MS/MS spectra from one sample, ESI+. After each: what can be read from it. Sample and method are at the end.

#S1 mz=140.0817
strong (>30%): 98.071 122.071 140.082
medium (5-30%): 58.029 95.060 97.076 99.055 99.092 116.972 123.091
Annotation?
Main product ions: 122.071 C6H8N3+, 99.055 C4H7N2O+, 98.071 C4H8N3+, 58.029 C2H4NO+. Composition C6H10N3O+; not identified further. tR 12.0 min.

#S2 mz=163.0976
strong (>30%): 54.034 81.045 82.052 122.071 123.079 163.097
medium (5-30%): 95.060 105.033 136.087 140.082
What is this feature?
Fragments: 136.087 C7H10N3+, 122.071 C6H8N3+, 95.060 C5H7N2+, 81.045 C4H5N2+, 54.034 C3H4N+. Composition C8H11N4+; not identified further. tR 12.0 min.

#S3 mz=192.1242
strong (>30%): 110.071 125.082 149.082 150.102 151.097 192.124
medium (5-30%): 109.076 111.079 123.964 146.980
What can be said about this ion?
Fragment formulas: 151.097 C7H11N4+, 150.102 C8H12N3+, 149.082 C7H9N4+. Composition C9H14N5+; not identified further. tR 12.0 min.

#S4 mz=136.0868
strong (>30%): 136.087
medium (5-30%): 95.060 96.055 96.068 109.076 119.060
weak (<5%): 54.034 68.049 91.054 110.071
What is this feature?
Fragments: 119.060 C7H7N2+, 110.071 C5H8N3+, 109.076 C6H9N2+, 96.055 C4H6N3+, 95.060 C5H7N2+, 68.049 C4H6N+. Composition C7H10N3+; not identified further. tR 12.0 min.

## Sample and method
Source given for the study: built environment
Mass spectrometer: Q Exactive
Material: plastic surface swab
Setting: office building
Surface location: buildingMap
Extract: 50% ethanol
Method: C18 positive ESI Q Exactive Plus
Dataset: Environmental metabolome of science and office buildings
